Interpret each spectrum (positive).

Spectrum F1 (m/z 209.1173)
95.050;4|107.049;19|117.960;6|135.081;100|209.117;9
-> Ion formula C12H17O3+; adduct and structure open. Confidence 0.99. Collision energy 27.5.
Assigned peaks: 95.050 C6H7O+ loss of C6H10O2; 107.049 C7H7O+ loss of C5H10O2; 135.081 C9H11O+ loss of C3H6O2; 209.117 C12H17O3+ (precursor)

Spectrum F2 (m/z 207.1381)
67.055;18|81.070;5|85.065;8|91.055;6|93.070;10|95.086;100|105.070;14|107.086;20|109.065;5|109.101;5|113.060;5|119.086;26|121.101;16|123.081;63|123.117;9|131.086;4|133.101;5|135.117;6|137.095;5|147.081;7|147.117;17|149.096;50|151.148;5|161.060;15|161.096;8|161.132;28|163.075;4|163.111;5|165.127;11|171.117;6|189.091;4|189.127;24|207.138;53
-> Ion formula C13H19O2+; adduct and structure open. Confidence 1.00. Collision energy 27.5.
Assigned peaks: 67.055 C5H7+ loss of C8H12O2; 81.070 C6H9+ loss of C7H10O2; 85.065 C5H9O+ loss of C8H10O; 91.055 C7H7+ loss of C6H12O2; 93.070 C7H9+ loss of C6H10O2; 95.086 C7H11+ loss of C6H8O2; 105.070 C8H9+ loss of C5H10O2; 107.086 C8H11+ loss of C5H8O2; 109.065 C7H9O+ loss of C6H10O; 109.101 C8H13+ loss of C5H6O2; 113.060 C6H9O2+ loss of C7H10; 119.086 C9H11+ loss of C4H8O2; 121.101 C9H13+ loss of C4H6O2; 123.081 C8H11O+ loss of C5H8O; 123.117 C9H15+ loss of C4H4O2; 131.086 C10H11+ loss of C3H8O2; 133.101 C10H13+ loss of C3H6O2; 135.117 C10H15+ loss of C3H4O2; 137.095 C9H13O+ loss of C4H6O; 147.081 C10H11O+ loss of C3H8O; 147.117 C11H15+ loss of C2H4O2; 149.096 C10H13O+ loss of C3H6O; 151.148 C11H19+ loss of C2O2; 161.096 C11H13O+ loss of C2H6O; 161.132 C12H17+ loss of CH2O2; 163.075 C10H11O2+ loss of C3H8; 163.111 C11H15O+ loss of C2H4O; 165.127 C11H17O+ loss of C2H2O; 171.117 C13H15+ loss of 2 H2O; 189.127 C13H17O+ loss of H2O; 207.138 C13H19O2+ (precursor)
Ranked candidates for C13H18O2 [M+H]+: 4-Oxo-b-ionone, CC(=O)C=CC1=C(C)C(=O)CCC1(C)C: 0.08; 3,5,5-trimethyl-4-[(E)-3-oxobut-1-enyl]cyclohex-2-en-1-one, CC(=O)C=CC1C(C)=CC(=O)CC1(C)C: 0.05; none of these: 0.87

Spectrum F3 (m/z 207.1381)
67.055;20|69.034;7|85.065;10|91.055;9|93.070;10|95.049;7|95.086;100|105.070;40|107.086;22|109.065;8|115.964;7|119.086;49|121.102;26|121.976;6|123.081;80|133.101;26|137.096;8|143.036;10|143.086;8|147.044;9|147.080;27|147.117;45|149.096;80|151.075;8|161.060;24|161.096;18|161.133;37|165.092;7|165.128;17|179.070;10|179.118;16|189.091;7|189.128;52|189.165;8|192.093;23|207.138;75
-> Ion formula C13H19O2+; adduct and structure open. Confidence 1.00. Collision energy 27.5.
Assigned peaks: 67.055 C5H7+ loss of C8H12O2; 69.034 C4H5O+ loss of C9H14O; 85.065 C5H9O+ loss of C8H10O; 91.055 C7H7+ loss of C6H12O2; 93.070 C7H9+ loss of C6H10O2; 95.049 C6H7O+ loss of C7H12O; 95.086 C7H11+ loss of C6H8O2; 105.070 C8H9+ loss of C5H10O2; 107.086 C8H11+ loss of C5H8O2; 109.065 C7H9O+ loss of C6H10O; 119.086 C9H11+ loss of C4H8O2; 121.102 C9H13+ loss of C4H6O2; 123.081 C8H11O+ loss of C5H8O; 133.101 C10H13+ loss of C3H6O2; 137.096 C9H13O+ loss of C4H6O; 143.086 C11H11+ loss of C2H8O2; 147.080 C10H11O+ loss of C3H8O; 147.117 C11H15+ loss of C2H4O2; 149.096 C10H13O+ loss of C3H6O; 151.075 C9H11O2+ loss of C4H8; 161.096 C11H13O+ loss of C2H6O; 161.133 C12H17+ loss of CH2O2; 165.092 C10H13O2+ loss of C3H6; 165.128 C11H17O+ loss of C2H2O; 189.128 C13H17O+ loss of H2O; 207.138 C13H19O2+ (precursor)
Ranked candidates for C13H18O2 [M+H]+: 4-Oxo-b-ionone, CC(=O)C=CC1=C(C)C(=O)CCC1(C)C: 0.08; 3,5,5-trimethyl-4-[(E)-3-oxobut-1-enyl]cyclohex-2-en-1-one, CC(=O)C=CC1C(C)=CC(=O)CC1(C)C: 0.05; none of these: 0.87

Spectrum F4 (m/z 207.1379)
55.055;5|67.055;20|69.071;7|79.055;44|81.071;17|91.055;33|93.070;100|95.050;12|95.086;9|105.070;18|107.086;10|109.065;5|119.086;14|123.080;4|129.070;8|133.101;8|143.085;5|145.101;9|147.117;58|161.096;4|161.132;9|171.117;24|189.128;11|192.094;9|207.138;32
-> Ion formula C13H19O2+; adduct and structure open. Confidence 1.00. Collision energy 27.5.
Assigned peaks: 55.055 C4H7+ loss of C9H12O2; 67.055 C5H7+ loss of C8H12O2; 69.071 C5H9+ loss of C8H10O2; 79.055 C6H7+ loss of C7H12O2; 81.071 C6H9+ loss of C7H10O2; 91.055 C7H7+ loss of C6H12O2; 93.070 C7H9+ loss of C6H10O2; 95.050 C6H7O+ loss of C7H12O; 95.086 C7H11+ loss of C6H8O2; 105.070 C8H9+ loss of C5H10O2; 107.086 C8H11+ loss of C5H8O2; 109.065 C7H9O+ loss of C6H10O; 119.086 C9H11+ loss of C4H8O2; 123.080 C8H11O+ loss of C5H8O; 129.070 C10H9+ loss of C3H10O2; 133.101 C10H13+ loss of C3H6O2; 143.085 C11H11+ loss of C2H8O2; 145.101 C11H13+ loss of C2H6O2; 147.117 C11H15+ loss of C2H4O2; 161.096 C11H13O+ loss of C2H6O; 161.132 C12H17+ loss of CH2O2; 171.117 C13H15+ loss of 2 H2O; 189.128 C13H17O+ loss of H2O; 207.138 C13H19O2+ (precursor)

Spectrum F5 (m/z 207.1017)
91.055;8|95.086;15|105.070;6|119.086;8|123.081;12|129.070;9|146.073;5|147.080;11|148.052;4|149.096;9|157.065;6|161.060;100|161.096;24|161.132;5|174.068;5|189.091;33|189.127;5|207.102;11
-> Ion formula C12H15O3+; adduct and structure open. Confidence 1.00. Collision energy 27.5.
Assigned peaks: 91.055 C7H7+ loss of C5H8O3; 95.086 C7H11+ loss of C5H4O3; 105.070 C8H9+ loss of C4H6O3; 119.086 C9H11+ loss of C3H4O3; 123.081 C8H11O+ loss of C4H4O2; 129.070 C10H9+ loss of C2H6O3; 147.080 C10H11O+ loss of C2H4O2; 149.096 C10H13O+ loss of C2H2O2; 157.065 C11H9O+ loss of CH6O2; 161.060 C10H9O2+ loss of C2H6O; 161.096 C11H13O+ loss of CH2O2; 189.091 C12H13O2+ loss of H2O; 207.102 C12H15O3+ (precursor)

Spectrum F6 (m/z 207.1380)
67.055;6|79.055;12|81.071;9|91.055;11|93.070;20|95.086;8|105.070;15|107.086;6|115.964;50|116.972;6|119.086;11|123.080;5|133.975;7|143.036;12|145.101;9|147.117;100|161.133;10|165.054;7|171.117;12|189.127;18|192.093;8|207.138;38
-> Ion formula C13H19O2+; adduct and structure open. Confidence 1.00. Collision energy 27.5.
Assigned peaks: 67.055 C5H7+ loss of C8H12O2; 79.055 C6H7+ loss of C7H12O2; 81.071 C6H9+ loss of C7H10O2; 91.055 C7H7+ loss of C6H12O2; 93.070 C7H9+ loss of C6H10O2; 95.086 C7H11+ loss of C6H8O2; 105.070 C8H9+ loss of C5H10O2; 107.086 C8H11+ loss of C5H8O2; 119.086 C9H11+ loss of C4H8O2; 123.080 C8H11O+ loss of C5H8O; 145.101 C11H13+ loss of C2H6O2; 147.117 C11H15+ loss of C2H4O2; 161.133 C12H17+ loss of CH2O2; 171.117 C13H15+ loss of 2 H2O; 189.127 C13H17O+ loss of H2O; 207.138 C13H19O2+ (precursor)

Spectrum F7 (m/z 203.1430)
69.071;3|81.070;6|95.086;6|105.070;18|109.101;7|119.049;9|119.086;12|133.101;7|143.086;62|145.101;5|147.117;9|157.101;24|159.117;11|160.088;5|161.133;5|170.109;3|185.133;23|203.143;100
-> Ion formula C14H19O+; adduct and structure open. Confidence 1.00. Collision energy 27.5.
Assigned peaks: 69.071 C5H9+ loss of C9H10O; 81.070 C6H9+ loss of C8H10O; 95.086 C7H11+ loss of C7H8O; 105.070 C8H9+ loss of C6H10O; 109.101 C8H13+ loss of C6H6O; 119.049 C8H7O+ loss of C6H12; 119.086 C9H11+ loss of C5H8O; 133.101 C10H13+ loss of C4H6O; 143.086 C11H11+ loss of C3H8O; 145.101 C11H13+ loss of C3H6O; 147.117 C11H15+ loss of C3H4O; 157.101 C12H13+ loss of C2H6O; 159.117 C12H15+ loss of C2H4O; 161.133 C12H17+ loss of C2H2O; 185.133 C14H17+ loss of H2O; 203.143 C14H19O+ (precursor)
Ranked candidates for C14H18O [M+H]+: 10-nor-calamenen-10-one, Cc1ccc2c(c1)C(C(C)C)CCC2=O: 0.10; none of these: 0.90

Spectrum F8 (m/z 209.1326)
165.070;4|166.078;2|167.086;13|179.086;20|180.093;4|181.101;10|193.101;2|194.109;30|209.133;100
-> Ion formula C16H17+; adduct and structure open. Confidence 0.99. Collision energy 27.5.
Assigned peaks: 165.070 C13H9+ loss of C3H8; 167.086 C13H11+ loss of C3H6; 179.086 C14H11+ loss of C2H6; 180.093 C14H12+•; 181.101 C14H13+ loss of C2H4; 193.101 C15H13+ loss of CH4; 194.109 C15H14+•; 209.133 C16H17+ (precursor)

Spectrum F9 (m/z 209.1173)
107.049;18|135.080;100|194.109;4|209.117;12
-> Ion formula C12H17O3+; adduct and structure open. Confidence 0.99. Collision energy 27.5.
Assigned peaks: 107.049 C7H7O+ loss of C5H10O2; 135.080 C9H11O+ loss of C3H6O2; 209.117 C12H17O3+ (precursor)

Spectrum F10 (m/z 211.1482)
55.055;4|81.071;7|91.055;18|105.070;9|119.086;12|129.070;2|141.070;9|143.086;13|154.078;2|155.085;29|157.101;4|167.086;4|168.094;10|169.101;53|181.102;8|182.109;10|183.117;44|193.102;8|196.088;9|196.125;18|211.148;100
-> Ion formula C16H19+; adduct and structure open. Confidence 1.00. Collision energy 27.5.
Assigned peaks: 55.055 C4H7+ loss of C12H12; 81.071 C6H9+ loss of C10H10; 91.055 C7H7+ loss of C9H12; 105.070 C8H9+ loss of C8H10; 119.086 C9H11+ loss of C7H8; 129.070 C10H9+ loss of C6H10; 141.070 C11H9+ loss of C5H10; 143.086 C11H11+ loss of C5H8; 155.085 C12H11+ loss of C4H8; 157.101 C12H13+ loss of C4H6; 167.086 C13H11+ loss of C3H8; 168.094 C13H12+•; 169.101 C13H13+ loss of C3H6; 181.102 C14H13+ loss of C2H6; 182.109 C14H14+•; 183.117 C14H15+ loss of C2H4; 196.125 C15H16+•; 211.148 C16H19+ (precursor)

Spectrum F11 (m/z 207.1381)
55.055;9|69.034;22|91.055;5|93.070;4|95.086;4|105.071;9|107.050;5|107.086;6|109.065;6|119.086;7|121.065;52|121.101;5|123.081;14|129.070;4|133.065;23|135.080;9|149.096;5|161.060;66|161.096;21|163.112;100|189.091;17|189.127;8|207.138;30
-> Ion formula C13H19O2+; adduct and structure open. Confidence 1.00. Collision energy 27.5.
Assigned peaks: 55.055 C4H7+ loss of C9H12O2; 69.034 C4H5O+ loss of C9H14O; 91.055 C7H7+ loss of C6H12O2; 93.070 C7H9+ loss of C6H10O2; 95.086 C7H11+ loss of C6H8O2; 105.071 C8H9+ loss of C5H10O2; 107.050 C7H7O+ loss of C6H12O; 107.086 C8H11+ loss of C5H8O2; 109.065 C7H9O+ loss of C6H10O; 119.086 C9H11+ loss of C4H8O2; 121.065 C8H9O+ loss of C5H10O; 121.101 C9H13+ loss of C4H6O2; 123.081 C8H11O+ loss of C5H8O; 129.070 C10H9+ loss of C3H10O2; 133.065 C9H9O+ loss of C4H10O; 135.080 C9H11O+ loss of C4H8O; 149.096 C10H13O+ loss of C3H6O; 161.096 C11H13O+ loss of C2H6O; 163.112 C11H15O+ loss of C2H4O; 189.127 C13H17O+ loss of H2O; 207.138 C13H19O2+ (precursor)

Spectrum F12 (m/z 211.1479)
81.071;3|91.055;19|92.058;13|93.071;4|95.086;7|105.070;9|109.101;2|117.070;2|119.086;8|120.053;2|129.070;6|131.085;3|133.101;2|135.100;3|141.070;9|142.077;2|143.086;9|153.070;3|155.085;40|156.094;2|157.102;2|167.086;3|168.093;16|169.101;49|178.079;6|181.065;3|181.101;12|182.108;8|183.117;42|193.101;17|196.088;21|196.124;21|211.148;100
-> Ion formula C16H19+; adduct and structure open. Confidence 0.99. Collision energy 27.5.
Assigned peaks: 81.071 C6H9+ loss of C10H10; 91.055 C7H7+ loss of C9H12; 93.071 C7H9+ loss of C9H10; 95.086 C7H11+ loss of C9H8; 105.070 C8H9+ loss of C8H10; 109.101 C8H13+ loss of C8H6; 117.070 C9H9+ loss of C7H10; 119.086 C9H11+ loss of C7H8; 129.070 C10H9+ loss of C6H10; 131.085 C10H11+ loss of C6H8; 133.101 C10H13+ loss of C6H6; 141.070 C11H9+ loss of C5H10; 143.086 C11H11+ loss of C5H8; 153.070 C12H9+ loss of C4H10; 155.085 C12H11+ loss of C4H8; 157.102 C12H13+ loss of C4H6; 167.086 C13H11+ loss of C3H8; 168.093 C13H12+•; 169.101 C13H13+ loss of C3H6; 181.101 C14H13+ loss of C2H6; 182.108 C14H14+•; 183.117 C14H15+ loss of C2H4; 196.124 C15H16+•; 211.148 C16H19+ (precursor)

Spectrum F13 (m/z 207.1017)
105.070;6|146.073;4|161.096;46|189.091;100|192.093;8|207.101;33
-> Likely formula C12H14O3 ([M+H]+, ion C12H15O3+). Confidence 0.83. Collision energy 27.5.
Assigned peaks: 105.070 C8H9+ loss of C4H6O3; 161.096 C11H13O+ loss of CH2O2; 189.091 C12H13O2+ loss of H2O; 207.101 C12H15O3+ (precursor)

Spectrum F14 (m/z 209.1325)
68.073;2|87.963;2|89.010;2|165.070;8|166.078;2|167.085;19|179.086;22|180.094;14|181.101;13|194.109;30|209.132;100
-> Ion formula C16H17+; adduct and structure open. Confidence 0.99. Collision energy 27.5.
Assigned peaks: 165.070 C13H9+ loss of C3H8; 167.085 C13H11+ loss of C3H6; 179.086 C14H11+ loss of C2H6; 180.094 C14H12+•; 181.101 C14H13+ loss of C2H4; 194.109 C15H14+•; 209.132 C16H17+ (precursor)

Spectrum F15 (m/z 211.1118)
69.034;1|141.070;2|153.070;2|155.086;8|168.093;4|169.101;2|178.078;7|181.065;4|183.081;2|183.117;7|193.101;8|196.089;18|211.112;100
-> Ion formula C15H15O+; adduct and structure open. Confidence 1.00. Collision energy 27.5.
Assigned peaks: 69.034 C4H5O+ loss of C11H10; 141.070 C11H9+ loss of C4H6O; 153.070 C12H9+ loss of C3H6O; 155.086 C12H11+ loss of C3H4O; 168.093 C13H12+•; 169.101 C13H13+ loss of C2H2O; 178.078 C14H10+•; 181.065 C13H9O+ loss of C2H6; 183.081 C13H11O+ loss of C2H4; 183.117 C14H15+ loss of CO; 193.101 C15H13+ loss of H2O; 196.089 C14H12O+•; 211.112 C15H15O+ (precursor)

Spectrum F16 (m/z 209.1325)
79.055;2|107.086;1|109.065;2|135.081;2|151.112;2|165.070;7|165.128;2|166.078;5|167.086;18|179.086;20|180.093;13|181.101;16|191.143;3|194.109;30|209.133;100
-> Ion formula C16H17+; adduct and structure open. Confidence 0.99. Collision energy 27.5.
Assigned peaks: 79.055 C6H7+ loss of C10H10; 107.086 C8H11+ loss of C8H6; 165.070 C13H9+ loss of C3H8; 166.078 C13H10+•; 167.086 C13H11+ loss of C3H6; 179.086 C14H11+ loss of C2H6; 180.093 C14H12+•; 181.101 C14H13+ loss of C2H4; 194.109 C15H14+•; 209.133 C16H17+ (precursor)

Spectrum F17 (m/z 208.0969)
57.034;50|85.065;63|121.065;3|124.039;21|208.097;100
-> Likely formula C11H13NO3 ([M+H]+, ion C11H14NO3+). Likely class: Pyridines and derivatives. Confidence 0.99. Collision energy 27.5.
Assigned peaks: 57.034 C3H5O+ loss of C8H9NO2; 85.065 C5H9O+ loss of C6H5NO2; 121.065 C8H9O+ loss of C3H5NO2; 124.039 C6H6NO2+ loss of C5H8O; 208.097 C11H14NO3+ (precursor)
Ranked candidates for C11H13NO3 [M+H]+: thurfyl nicotinate, O=C(OCC1CCCO1)c1cccnc1: 0.49; none of these: 0.51

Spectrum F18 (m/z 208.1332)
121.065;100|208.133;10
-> Ion formula C12H18NO2+; adduct and structure open. Confidence 0.99. Collision energy 27.5.
Assigned peaks: 121.065 C8H9O+ loss of C4H9NO; 208.133 C12H18NO2+ (precursor)

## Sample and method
Species named by the depositors: Taxus wallichiana var. chinensis
Acquired on: Q Exactive
Title: Reference metabolome of Taxus wallichiana var. chinensis, several tissues, redundant spectra removed
